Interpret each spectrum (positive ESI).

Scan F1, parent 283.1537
1) 223.1329; 1000 "C13H19O3+ (loss of C2H4O2)"
2) 283.1527; 991 "C15H23O5+ precursor"
3) 203.1436; 921 "C14H19O+ (loss of CH4O4)"
4) 205.1226; 885 "C13H17O2+ (loss of C2H6O3)"
5) 181.0861; 796 "C10H13O3+"
6) 139.0755; 791 "C8H11O2+"
7) 265.1434; 721 "C15H21O4+ (loss of H2O)"
8) 107.0856; 610 "C8H11+"
9) 247.1328; 501 "C15H19O3+ (loss of 2 H2O)"
10) 177.1275; 460 "C12H17O+"
11) 113.0599; 457 "C6H9O2+"
12) 161.0964; 447 "C11H13O+"
13) 219.1378; 436 "C14H19O2+ (loss of CH2O2 + H2O)"
14) 159.1168; 400 "C12H15+"
Annotation?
Ion C15H23O5+, likely [M+H]+ of C15H22O5; structure open. RT 409 s.

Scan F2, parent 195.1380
1) 137.0962; 1000 "C9H13O+ (loss of C3H6O)"
2) 121.1013; 863 "C9H13+ (loss of C3H6O2)"
3) 177.1277; 567 "C12H17O+ (loss of H2O)"
4) 195.1385; 455 "C12H19O2+ precursor"
5) 149.1327; 351 "C11H17+ (loss of CH2O2)"
6) 107.0857; 242 "C8H11+ (loss of C4H8O2)"
7) 119.0857; 226 "C9H11+ (loss of C3H8O2)"
8) 135.1169; 221 "C10H15+ (loss of C2H4O2)"
9) 93.0700; 207 "C7H9+"
10) 111.0805; 131 "C7H11O+ (loss of C5H8O)"
11) 159.1171; 124 "C12H15+ (loss of 2 H2O)"
12) 109.1013; 108 "C8H13+ (loss of C4H6O2)"
13) 85.0650; 98 "C5H9O+"
14) 135.0802; 84 "C9H11O+ (loss of C3H8O)"
Best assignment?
Ion formula C12H19O2+; adduct and structure open. RT 409 s.

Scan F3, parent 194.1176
1) 194.1177; 1000 "C11H16NO2+ precursor"
2) 135.0441; 441 "C8H7O2+ (loss of C3H9N)"
3) 138.0550; 326 "C7H8NO2+ (loss of C4H8)"
4) 107.0494; 38 "C7H7O+ (loss of C4H9NO)"
5) 120.0442; 18
6) 170.9735; 15
What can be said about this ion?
Ion C11H16NO2+, likely [M+H]+ of C11H15NO2; structure open. Likely class: Benzene and substituted derivatives. RT 411 s.
Structure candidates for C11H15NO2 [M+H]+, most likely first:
  Butyl 4-aminobenzoate, CCCCOC(=O)c1ccc(N)cc1: 19%
  Isobutamben, CC(C)COC(=O)c1ccc(N)cc1: 12%
  none of these: 69%

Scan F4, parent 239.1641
1) 175.1483; 1000 "C13H19+ (loss of CH2O2 + H2O)"
2) 107.0856; 996 "C8H11+"
3) 193.1588; 756 "C13H21O+ (loss of CH2O2)"
4) 135.1169; 733 "C10H15+"
5) 133.1013; 664 "C10H13+"
6) 105.0701; 491 "C8H9+"
7) 119.0857; 394 "C9H11+"
8) 99.0441; 376 "C5H7O2+"
9) 221.1540; 286 "C14H21O2+ (loss of H2O)"
10) 239.1644; 232 "C14H23O3+ precursor"
11) 151.1119; 211 "C10H15O+ (loss of C4H8O2)"
12) 137.0963; 185 "C9H13O+"
13) 95.0857; 183 "C7H11+"
14) 179.1069; 177 "C11H15O2+ (loss of C3H8O)"
Identity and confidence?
Ion C14H23O3+, likely [M+H]+ of C14H22O3; structure open. RT 413 s.

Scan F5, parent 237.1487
1) 237.1483; 1000 "C14H21O3+ precursor"
2) 179.1067; 720 "C11H15O2+ (loss of C3H6O)"
3) 177.0912; 696 "C11H13O2+ (loss of C3H8O)"
4) 111.0441; 611 "C6H7O2+"
5) 195.1018; 446 "C11H15O3+ (loss of C3H6)"
6) 159.1170; 387 "C12H15+ (loss of C2H6O3)"
7) 137.0963; 367 "C9H13O+"
8) 177.1273; 317 "C12H17O+ (loss of C2H4O2)"
9) 219.1381; 311 "C14H19O2+ (loss of H2O)"
10) 159.0808; 284 "C11H11O+ (loss of C3H10O2)"
11) 219.1021; 263
12) 121.1012; 259 "C9H13+"
13) 149.0963; 204 "C10H13O+ (loss of C4H8O2)"
14) 131.0857; 202 "C10H11+"
Which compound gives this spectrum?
Ion formula C14H21O3+; adduct and structure open. RT 416 s.

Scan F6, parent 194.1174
1) 194.1177; 1000 "C11H16NO2+ precursor"
2) 135.0441; 484 "C8H7O2+ (loss of C3H9N)"
3) 138.0550; 185 "C7H8NO2+ (loss of C4H8)"
4) 107.0493; 29 "C7H7O+ (loss of C4H9NO)"
5) 170.9734; 20
6) 142.9785; 12
7) 120.0809; 12
Annotation?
Ion formula C11H16NO2+; adduct and structure open. RT 417 s.
Structure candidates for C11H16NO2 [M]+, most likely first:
  (4-carboxyphenyl)methyl-trimethylazanium, C[N+](C)(C)Cc1ccc(C(=O)O)cc1: 15%
  C[N+](C)(C)CC(=O)c1ccc(O)cc1 (in silico): 7%
  none of these: 78%

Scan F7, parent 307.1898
1) 151.0755; 1000 "C9H11O2+"
2) 307.1892; 690 "C18H27O4+ precursor"
3) 207.1381; 442 "C13H19O2+"
4) 189.1276; 271 "C13H17O+"
5) 263.1616; 267
6) 231.1382; 200 "C15H19O2+ (loss of C3H8O2)"
7) 249.1487; 165 "C15H21O3+ (loss of C3H6O)"
8) 123.0804; 154 "C8H11O+"
9) 289.1792; 116 "C18H25O3+ (loss of H2O)"
10) 205.1206; 89
11) 203.1041; 80
12) 109.0647; 76 "C7H9O+"
13) 141.0547; 75 "C7H9O3+"
14) 165.0908; 66 "C10H13O2+"
Which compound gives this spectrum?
Ion formula C18H27O4+; adduct and structure open. RT 424 s.

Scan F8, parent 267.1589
1) 267.1579; 1000 "C15H23O4+ precursor"
2) 169.0861; 777 "C9H13O3+ (loss of C6H10O)"
3) 249.1487; 593 "C15H21O3+ (loss of H2O)"
4) 189.1274; 350 "C13H17O+ (loss of C2H6O3)"
5) 109.0650; 331 "C7H9O+"
6) 151.0759; 301 "C9H11O2+"
7) 193.0859; 289 "C11H13O3+ (loss of C4H10O)"
8) 123.0809; 278 "C8H11O+"
9) 231.1371; 252
10) 121.1018; 252 "C9H13+"
11) 119.0854; 237 "C9H11+"
12) 207.1379; 232 "C13H19O2+ (loss of C2H4O2)"
13) 209.1174; 230 "C12H17O3+ (loss of C3H6O)"
14) 133.1012; 221 "C10H13+"
Best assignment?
Ion formula C15H23O4+; adduct and structure open. RT 424 s.

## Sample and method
Species: Pseudo-nitzschia delicatissima
Mass spectrometer: Q-Exactive
Preparation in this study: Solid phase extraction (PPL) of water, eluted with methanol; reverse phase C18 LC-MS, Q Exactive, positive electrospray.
Extract: filtered (DOM)
Material: culture dissolved organic matter
Title: Pseudonitzschia Metabolomes
Repository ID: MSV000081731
